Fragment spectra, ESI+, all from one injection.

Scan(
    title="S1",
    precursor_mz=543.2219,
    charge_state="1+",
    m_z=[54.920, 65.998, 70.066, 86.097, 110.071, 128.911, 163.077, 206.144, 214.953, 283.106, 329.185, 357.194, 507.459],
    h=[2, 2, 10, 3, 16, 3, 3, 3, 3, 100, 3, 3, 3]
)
The ion is C28H32N4NaO6+. Another ion of the same compound would help confirm this. Estimated probability 0.93. RT = 191 s.
Peak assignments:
  70.066 C4H8N+
  110.071 C5H8N3+
  283.106 C14H16N2NaO3+

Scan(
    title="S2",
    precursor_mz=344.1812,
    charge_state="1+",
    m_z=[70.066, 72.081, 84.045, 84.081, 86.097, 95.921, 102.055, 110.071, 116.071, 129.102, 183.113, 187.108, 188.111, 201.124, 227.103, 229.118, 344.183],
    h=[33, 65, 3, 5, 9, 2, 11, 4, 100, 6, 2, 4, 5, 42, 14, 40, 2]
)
Likely formula C15H25N3O6 ([M+H]+, ion C15H26N3O6+). Likely class: Carboxylic acids and derivatives. Estimated probability 1.00. RT = 64 s.
Peak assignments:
  70.066 C4H8N+
  72.081 C4H10N+
  84.081 C5H10N+
  86.097 C5H12N+
  102.055 C4H8NO2+
  116.071 C5H10NO2+
  129.102 C6H13N2O+
  201.124 C9H17N2O3+ loss of C6H9NO3
  227.103 C10H15N2O4+ loss of C5H11NO2
  229.118 C10H17N2O4+ loss of C5H9NO2
  344.183 C15H26N3O6+ (precursor)
Candidates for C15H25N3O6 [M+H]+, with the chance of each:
  Val-Glu-Pro, CC(C)C(N)C(=O)NC(CCC(=O)O)C(=O)N1CCCC1C(=O)O, p=0.38
  Glu-Val-Pro, CC(C)C(NC(=O)C(N)CCC(=O)O)C(=O)N1CCCC1C(=O)O, p=0.11
  something else, p=0.51

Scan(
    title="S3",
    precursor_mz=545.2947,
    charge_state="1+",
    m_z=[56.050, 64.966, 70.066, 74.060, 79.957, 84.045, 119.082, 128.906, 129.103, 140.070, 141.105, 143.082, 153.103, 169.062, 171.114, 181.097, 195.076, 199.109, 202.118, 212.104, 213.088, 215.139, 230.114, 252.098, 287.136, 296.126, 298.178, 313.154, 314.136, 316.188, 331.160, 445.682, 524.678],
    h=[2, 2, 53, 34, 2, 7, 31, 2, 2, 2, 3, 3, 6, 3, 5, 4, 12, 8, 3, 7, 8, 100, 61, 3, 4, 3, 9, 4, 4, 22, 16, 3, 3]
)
Likely formula C23H40N6O9 ([M+H]+, ion C23H41N6O9+). Likely class: Polypeptides. Estimated probability 0.97. RT = 79 s.
Peak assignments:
  70.066 C4H8N+
  74.060 C3H8NO+
  84.045 C4H6NO+
  119.082 C4H11N2O2+
  153.103 C8H13N2O+
  171.114 C8H15N2O2+
  195.076 C9H11N2O3+
  199.109 C9H15N2O3+
  212.104 C9H14N3O3+
  215.139 C10H19N2O3+
  230.114 C9H16N3O4+
  287.136 C11H19N4O5+
  316.188 C14H26N3O5+

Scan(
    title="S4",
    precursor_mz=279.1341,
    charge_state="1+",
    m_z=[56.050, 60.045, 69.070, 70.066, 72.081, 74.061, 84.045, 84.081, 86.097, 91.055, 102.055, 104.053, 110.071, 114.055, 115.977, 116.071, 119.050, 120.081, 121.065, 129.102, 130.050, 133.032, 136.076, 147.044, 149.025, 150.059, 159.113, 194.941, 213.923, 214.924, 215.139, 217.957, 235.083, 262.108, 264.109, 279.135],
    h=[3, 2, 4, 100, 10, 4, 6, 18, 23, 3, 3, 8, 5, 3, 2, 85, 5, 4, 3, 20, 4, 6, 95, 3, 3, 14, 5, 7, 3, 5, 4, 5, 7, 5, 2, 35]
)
Likely formula C14H18N2O4 ([M+H]+, ion C14H19N2O4+). Likely class: Carboxylic acids and derivatives. Estimated probability 0.96. RT = 65 s.
Peak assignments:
  69.070 C5H9+
  70.066 C4H8N+
  72.081 C4H10N+
  74.061 C3H8NO+
  84.045 C4H6NO+ loss of C10H13NO3
  84.081 C5H10N+ loss of C9H9NO4
  86.097 C5H12N+ loss of C9H7NO4
  116.071 C5H10NO2+ loss of C9H9NO2
  119.050 C8H7O+ loss of C6H12N2O3
  120.081 C8H10N+ loss of C6H9NO4
  129.102 C6H13N2O+ loss of C8H6O3
  136.076 C8H10NO+ loss of C6H9NO3
  159.113 C7H15N2O2+ loss of C7H4O2
  262.108 C14H16NO4+ loss of NH3
  279.135 C14H19N2O4+ (precursor)
Candidates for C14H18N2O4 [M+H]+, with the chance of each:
  tyrosyl-proline, NC(Cc1ccc(O)cc1)C(=O)N1CCCC1C(=O)O, p=0.30
  prolyltyrosine, O=C(O)C(Cc1ccc(O)cc1)NC(=O)C1CCCN1, p=0.12
  something else, p=0.58

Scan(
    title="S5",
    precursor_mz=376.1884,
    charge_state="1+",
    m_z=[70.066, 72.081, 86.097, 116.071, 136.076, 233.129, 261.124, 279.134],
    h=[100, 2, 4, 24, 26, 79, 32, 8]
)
Likely formula C19H25N3O5 ([M+H]+, ion C19H26N3O5+). Estimated probability 0.99. RT = 94 s.
Peak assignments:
  70.066 C4H8N+
  86.097 C5H12N+
  116.071 C5H10NO2+
  136.076 C8H10NO+
  233.129 C13H17N2O2+ loss of C6H9NO3
  261.124 C14H17N2O3+ loss of C5H9NO2
  279.134 C14H19N2O4+ loss of C5H7NO
Candidates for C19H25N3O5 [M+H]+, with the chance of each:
  Pro-Tyr-Pro, O=C(NC(Cc1ccc(O)cc1)C(=O)N1CCCC1C(=O)O)C1CCCN1, p=0.46
  Tyr-Pro-Pro, NC(Cc1ccc(O)cc1)C(=O)N1CCCC1C(=O)N1CCCC1C(=O)O, p=0.06
  something else, p=0.48

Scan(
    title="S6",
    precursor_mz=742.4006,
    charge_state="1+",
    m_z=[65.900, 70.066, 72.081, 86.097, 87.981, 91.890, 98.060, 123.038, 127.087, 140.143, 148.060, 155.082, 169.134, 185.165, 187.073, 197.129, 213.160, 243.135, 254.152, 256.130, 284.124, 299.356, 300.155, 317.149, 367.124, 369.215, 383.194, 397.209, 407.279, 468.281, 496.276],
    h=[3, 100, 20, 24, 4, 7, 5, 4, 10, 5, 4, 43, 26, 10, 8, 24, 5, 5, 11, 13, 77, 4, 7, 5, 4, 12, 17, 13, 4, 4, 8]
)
Likely formula C33H55N7O12 ([M+H]+, ion C33H56N7O12+). Estimated probability 0.97. RT = 245 s.
Peak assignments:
  70.066 C4H8N+
  72.081 C4H10N+
  86.097 C5H12N+
  98.060 C5H8NO+
  127.087 C6H11N2O+
  140.143 C9H18N+
  155.082 C7H11N2O2+
  169.134 C9H17N2O+
  185.165 C10H21N2O+
  197.129 C10H17N2O2+
  213.160 C11H21N2O2+
  243.135 C11H19N2O4+
  254.152 C14H22O4+•
  284.124 C12H18N3O5+
  369.215 C17H29N4O5+
  383.194 C17H27N4O6+
  397.209 C18H29N4O6+
  407.279 C24H39O5+
Candidates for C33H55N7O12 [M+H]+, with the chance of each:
  CCC(C)C(NC(=O)C(CCC(=O)O)NC(=O)CNC(=O)C1CCCN1C(=O)C(N)C(C)C)C(=O)NC(C(=O)NC(CCC(=O)O)C(=O)O)C(C)C, p=0.43
  CC(C)CC(NC(=O)C(CCC(=O)O)NC(=O)CNC(=O)C1CCCN1C(=O)C(N)C(C)C)C(=O)NC(C(=O)NC(CCC(=O)O)C(=O)O)C(C)C (in silico), p=0.03
  something else, p=0.54

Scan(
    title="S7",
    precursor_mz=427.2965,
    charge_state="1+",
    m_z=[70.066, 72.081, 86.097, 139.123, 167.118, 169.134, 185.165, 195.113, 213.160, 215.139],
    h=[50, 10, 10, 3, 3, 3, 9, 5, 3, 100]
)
C26H39N2O3+ fits the precursor and fragments; [M+H]+ of C26H38N2O3. Structure not assigned. RT = 242 s.
Peak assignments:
  70.066 C4H8N+
  72.081 C4H10N+
  86.097 C5H12N+
  185.165 C10H21N2O+
  195.113 C10H15N2O2+
  215.139 C10H19N2O3+

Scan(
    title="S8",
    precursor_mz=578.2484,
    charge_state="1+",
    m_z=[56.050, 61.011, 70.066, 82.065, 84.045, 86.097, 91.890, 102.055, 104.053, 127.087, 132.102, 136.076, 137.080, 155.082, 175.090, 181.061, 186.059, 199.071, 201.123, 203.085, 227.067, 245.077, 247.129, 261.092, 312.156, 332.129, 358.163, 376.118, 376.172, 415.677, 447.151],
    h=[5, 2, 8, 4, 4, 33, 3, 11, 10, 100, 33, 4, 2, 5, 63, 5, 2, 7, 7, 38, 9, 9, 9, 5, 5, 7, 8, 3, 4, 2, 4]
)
Likely formula C23H39N5O10S ([M+H]+, ion C23H40N5O10S+). Likely class: Carboxylic acids and derivatives. Estimated probability 0.99. RT = 224 s.
Peak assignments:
  56.050 C3H6N+
  70.066 C4H8N+
  82.065 C5H8N+
  84.045 C4H6NO+
  86.097 C5H12N+
  102.055 C4H8NO2+
  104.053 C4H10NS+
  127.087 C6H11N2O+
  132.102 C6H14NO2+
  136.076 C8H10NO+
  155.082 C7H11N2O2+
  175.090 C7H15N2OS+
  181.061 C8H9N2O3+
  199.071 C8H11N2O4+
  201.123 C9H17N2O3+
  227.067 C9H11N2O5+
  245.077 C9H13N2O6+
  247.129 C10H19N2O5+
  312.156 C14H22N3O5+
  332.129 C13H22N3O5S+
Candidates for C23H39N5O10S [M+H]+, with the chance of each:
  CCC(C)C(NC(=O)C(CC(=O)O)NC(=O)C(CCC(=O)O)NC(=O)C(CCSC)NC(=O)C(C)N)C(=O)O (in silico), p=0.10
  something else, p=0.90

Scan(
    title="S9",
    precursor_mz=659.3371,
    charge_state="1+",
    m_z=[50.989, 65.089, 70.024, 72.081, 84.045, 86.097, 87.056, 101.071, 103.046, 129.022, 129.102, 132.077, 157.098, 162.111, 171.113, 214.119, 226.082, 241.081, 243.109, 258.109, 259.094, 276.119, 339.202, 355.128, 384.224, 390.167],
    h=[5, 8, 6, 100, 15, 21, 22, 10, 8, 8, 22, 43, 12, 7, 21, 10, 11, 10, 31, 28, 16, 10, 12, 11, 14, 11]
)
Likely formula C27H46N8O11 ([M+H]+, ion C27H47N8O11+). Likely class: Polypeptides. Estimated probability 0.97. RT = 105 s.
Peak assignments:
  72.081 C4H10N+
  84.045 C4H6NO+
  86.097 C5H12N+
  87.056 C3H7N2O+
  101.071 C4H9N2O+
  129.102 C6H13N2O+
  132.077 C4H10N3O2+
  157.098 C7H13N2O2+
  171.113 C8H15N2O2+
  214.119 C9H16N3O3+
  226.082 C9H12N3O4+
  258.109 C10H16N3O5+
  276.119 C10H18N3O6+
  339.202 C15H31O8+
  390.167 C19H24N3O6+

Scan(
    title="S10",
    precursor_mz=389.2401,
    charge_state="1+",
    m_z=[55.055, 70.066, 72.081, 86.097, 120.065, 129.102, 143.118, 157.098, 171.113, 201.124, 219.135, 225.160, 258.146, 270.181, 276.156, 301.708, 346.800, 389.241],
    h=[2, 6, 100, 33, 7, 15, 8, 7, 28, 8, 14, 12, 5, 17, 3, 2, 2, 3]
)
Likely formula C17H32N4O6 ([M+H]+, ion C17H33N4O6+). Likely class: Polypeptides. Estimated probability 0.99. RT = 99 s.
Peak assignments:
  70.066 C4H8N+
  72.081 C4H10N+
  86.097 C5H12N+
  120.065 C4H10NO3+
  129.102 C6H13N2O+
  143.118 C7H15N2O+
  157.098 C7H13N2O2+
  171.113 C8H15N2O2+
  201.124 C9H17N2O3+ loss of C8H16N2O3
  219.135 C9H19N2O4+ loss of C8H14N2O2
  225.160 C12H21N2O2+ loss of C5H12N2O4
  270.181 C13H24N3O3+ loss of C4H9NO3
  389.241 C17H33N4O6+ (precursor)
Candidates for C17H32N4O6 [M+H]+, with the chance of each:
  CCC(C)C(NC(=O)CN)C(=O)NC(C(=O)NC(C(=O)O)C(C)O)C(C)C (in silico), p=0.13
  something else, p=0.87

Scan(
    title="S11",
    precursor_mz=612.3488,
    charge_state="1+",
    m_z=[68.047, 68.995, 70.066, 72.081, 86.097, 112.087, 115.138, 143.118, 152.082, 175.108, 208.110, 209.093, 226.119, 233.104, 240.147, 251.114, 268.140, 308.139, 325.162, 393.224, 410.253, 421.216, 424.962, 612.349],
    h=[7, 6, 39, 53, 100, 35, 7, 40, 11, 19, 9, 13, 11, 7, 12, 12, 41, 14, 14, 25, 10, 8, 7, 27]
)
Likely formula C26H45N9O8 ([M+H]+, ion C26H46N9O8+). Estimated probability 0.93. RT = 198 s.
Peak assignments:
  70.066 C4H8N+
  72.081 C4H10N+
  86.097 C5H12N+
  112.087 C5H10N3+
  143.118 C7H15N2O+
  152.082 C7H10N3O+
  175.108 C7H15N2O3+
  209.093 C10H13N2O3+
  226.119 C10H16N3O3+
  233.104 C11H13N4O2+
  240.147 C12H20N2O3+•
  251.114 C11H15N4O3+
  268.140 C10H22NO7+
  308.139 C16H16N6O+•
  421.216 C14H29N8O7+ loss of C12H17NO
  612.349 C26H46N9O8+ (precursor)
Candidates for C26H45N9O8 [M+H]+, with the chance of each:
  CCC(C)C(NC(=O)CNC(=O)C(CCCNC(=N)N)NC(=O)C1CCC(=O)N1)C(=O)NC(C(=O)NCC(=O)O)C(C)C (in silico), p=0.17
  something else, p=0.83

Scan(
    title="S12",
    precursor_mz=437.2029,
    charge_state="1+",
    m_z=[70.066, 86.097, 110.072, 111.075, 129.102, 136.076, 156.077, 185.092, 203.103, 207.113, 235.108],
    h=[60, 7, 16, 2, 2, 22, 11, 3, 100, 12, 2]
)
Likely formula C20H28N4O7 ([M+H]+, ion C20H29N4O7+). Likely class: Polypeptides. Estimated probability 0.99. RT = 74 s.
Peak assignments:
  70.066 C4H8N+
  86.097 C5H12N+
  110.072 C5H8N3+
  136.076 C8H10NO+
  156.077 C6H10N3O2+
  203.103 C8H15N2O4+
  207.113 C11H15N2O2+
Candidates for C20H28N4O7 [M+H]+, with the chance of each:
  CC(NC(=O)C(N)Cc1ccc(O)cc1)C(=O)N1CCCC1C(=O)NC(CO)C(=O)O (in silico), p=0.10
  CC(N)C(=O)NC(Cc1ccc(O)cc1)C(=O)N1CCCC1C(=O)NC(CO)C(=O)O (in silico), p=0.06
  something else, p=0.84

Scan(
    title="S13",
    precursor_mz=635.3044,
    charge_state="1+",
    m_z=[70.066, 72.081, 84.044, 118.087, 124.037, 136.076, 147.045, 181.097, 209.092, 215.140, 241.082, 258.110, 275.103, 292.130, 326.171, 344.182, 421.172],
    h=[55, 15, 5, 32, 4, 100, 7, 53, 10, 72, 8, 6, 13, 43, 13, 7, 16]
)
Likely formula C29H42N6O10 ([M+H]+, ion C29H43N6O10+). Likely class: Carboxylic acids and derivatives. Estimated probability 0.97. RT = 194 s.
Peak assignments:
  70.066 C4H8N+
  72.081 C4H10N+
  84.044 C4H6NO+
  118.087 C5H12NO2+
  136.076 C8H10NO+
  147.045 C9H7O2+
  181.097 C9H13N2O2+
  209.092 C10H13N2O3+
  215.140 C10H19N2O3+
  241.082 C10H13N2O5+
  258.110 C10H16N3O5+
  275.103 C14H15N2O4+
  292.130 C14H18N3O4+
  326.171 C15H24N3O5+
  344.182 C15H26N3O6+
  421.172 C19H25N4O7+
Candidates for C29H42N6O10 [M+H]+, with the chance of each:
  CC(C)C(NC(=O)C1CCCN1C(=O)C(CCC(=O)O)NC(=O)C(CCC(N)=O)NC(=O)C(N)Cc1ccc(O)cc1)C(=O)O (in silico), p=0.23
  something else, p=0.77

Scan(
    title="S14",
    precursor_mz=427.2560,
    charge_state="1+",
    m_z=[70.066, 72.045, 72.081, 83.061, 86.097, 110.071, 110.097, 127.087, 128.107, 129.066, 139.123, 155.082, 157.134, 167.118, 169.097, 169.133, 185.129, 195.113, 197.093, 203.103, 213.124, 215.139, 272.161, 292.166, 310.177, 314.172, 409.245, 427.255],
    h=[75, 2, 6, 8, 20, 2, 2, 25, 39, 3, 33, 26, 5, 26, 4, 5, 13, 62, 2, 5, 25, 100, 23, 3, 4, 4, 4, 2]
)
Likely formula C20H34N4O6 ([M+H]+, ion C20H35N4O6+). Likely class: Polypeptides. Estimated probability 0.88. RT = 250 s.
Peak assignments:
  70.066 C4H8N+
  72.081 C4H10N+
  83.061 C4H7N2+
  86.097 C5H12N+
  127.087 C6H11N2O+
  128.107 C7H14NO+
  139.123 C8H15N2+
  155.082 C7H11N2O2+
  157.134 C8H17N2O+
  167.118 C9H15N2O+
  169.097 C8H13N2O2+
  169.133 C9H17N2O+
  185.129 C9H17N2O2+
  195.113 C10H15N2O2+
  203.103 C8H15N2O4+
  213.124 C10H17N2O3+
  215.139 C10H19N2O3+
  272.161 C12H22N3O4+ loss of C8H13NO2
  409.245 C20H33N4O5+ loss of H2O
  427.255 C20H35N4O6+ (precursor)
Candidates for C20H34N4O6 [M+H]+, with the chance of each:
  CC(=O)NC(CC(C)C)C(=O)NCC(=O)N1CCCC1C(=O)NC(C(=O)O)C(C)C (in silico), p=0.12
  something else, p=0.88

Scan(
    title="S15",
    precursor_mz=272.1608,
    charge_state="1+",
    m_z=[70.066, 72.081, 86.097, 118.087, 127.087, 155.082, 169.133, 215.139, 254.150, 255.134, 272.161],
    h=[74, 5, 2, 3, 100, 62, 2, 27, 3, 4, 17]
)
The ion is C12H22N3O4+. Likely class: Polypeptides. Estimated probability 1.00. RT = 201 s.
Peak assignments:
  70.066 C4H8N+
  72.081 C4H10N+
  127.087 C6H11N2O+ loss of C6H11NO3
  155.082 C7H11N2O2+ loss of C5H11NO2
  215.139 C10H19N2O3+ loss of C2H3NO
  272.161 C12H22N3O4+ (precursor)

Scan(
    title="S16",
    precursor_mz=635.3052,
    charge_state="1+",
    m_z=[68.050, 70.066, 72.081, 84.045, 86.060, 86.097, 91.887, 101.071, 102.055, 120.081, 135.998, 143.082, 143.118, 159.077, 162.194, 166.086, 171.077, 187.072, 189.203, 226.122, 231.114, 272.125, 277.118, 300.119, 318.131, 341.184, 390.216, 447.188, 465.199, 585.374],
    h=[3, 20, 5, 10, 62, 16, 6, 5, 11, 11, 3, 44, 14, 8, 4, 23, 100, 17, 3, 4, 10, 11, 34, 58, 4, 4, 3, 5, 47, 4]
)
Likely formula C29H42N6O10 ([M+H]+, ion C29H43N6O10+). Likely class: Carboxylic acids and derivatives. Estimated probability 0.99. RT = 263 s.
Peak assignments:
  70.066 C4H8N+
  72.081 C4H10N+
  84.045 C4H6NO+
  86.060 C4H8NO+
  86.097 C5H12N+
  101.071 C4H9N2O+
  102.055 C4H8NO2+
  120.081 C8H10N+
  143.082 C6H11N2O2+
  143.118 C7H15N2O+
  159.077 C6H11N2O3+
  166.086 C9H12NO2+
  171.077 C7H11N2O3+
  187.072 C7H11N2O4+
  231.114 C13H15N2O2+
  272.125 C11H18N3O5+
  277.118 C14H17N2O4+
  300.119 C12H18N3O6+
  447.188 C21H27N4O7+ loss of C8H16N2O3
  465.199 C21H29N4O8+ loss of C8H14N2O2
Candidates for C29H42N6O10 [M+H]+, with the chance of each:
  CCC(C)C(NC(=O)CN)C(=O)N1CC(O)CC1C(=O)NCC(=O)NC(CCC(=O)O)C(=O)NC(Cc1ccccc1)C(=O)O (in silico), p=0.13
  CC(C)CC(NC(=O)CN)C(=O)N1CC(O)CC1C(=O)NCC(=O)NC(CCC(=O)O)C(=O)NC(Cc1ccccc1)C(=O)O (in silico), p=0.06
  something else, p=0.81

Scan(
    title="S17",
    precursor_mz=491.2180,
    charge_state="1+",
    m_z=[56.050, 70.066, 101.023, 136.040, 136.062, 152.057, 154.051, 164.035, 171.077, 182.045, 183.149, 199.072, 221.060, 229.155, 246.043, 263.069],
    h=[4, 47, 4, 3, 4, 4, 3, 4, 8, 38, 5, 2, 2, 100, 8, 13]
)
The ion is C20H35N4O8S+. Likely class: Polypeptides. Estimated probability 1.00. RT = 111 s.
Peak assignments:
  70.066 C4H8N+
  101.023 C4H5O3+
  164.035 C8H6NO3+
  171.077 C7H11N2O3+
  182.045 C8H8NO4+
  183.149 C10H19N2O+
  229.155 C11H21N2O3+
  246.043 C9H12NO5S+

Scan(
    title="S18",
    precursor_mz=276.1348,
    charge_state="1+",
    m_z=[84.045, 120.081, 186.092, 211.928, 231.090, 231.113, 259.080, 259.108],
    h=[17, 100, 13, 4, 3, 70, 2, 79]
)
The ion is C14H18N3O3+. Likely class: Carboxylic acids and derivatives. Estimated probability 1.00. RT = 151 s.
Peak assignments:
  84.045 C4H6NO+ loss of C10H12N2O2
  120.081 C8H10N+ loss of C6H8N2O3
  186.092 C12H12NO+ loss of C2H6N2O2
  231.113 C13H15N2O2+ loss of CH3NO
  259.108 C14H15N2O3+ loss of NH3
Candidates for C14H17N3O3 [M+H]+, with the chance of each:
  Cyclo(S-Phe-S-Gln), NC(=O)CCC1NC(=O)C(Cc2ccccc2)NC1=O, p=0.30
  something else, p=0.70

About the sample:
Species: Sutterella wadsworthensis
Acquired on: Q Exactive
Run details: setting: anaerobic culture; time: 120 h; extract: methanol-water (4:1); medium: diluted BHI (5x) with added chemical compounds; method: C18 reverse phase, positive mode, Q Exactive
Dataset: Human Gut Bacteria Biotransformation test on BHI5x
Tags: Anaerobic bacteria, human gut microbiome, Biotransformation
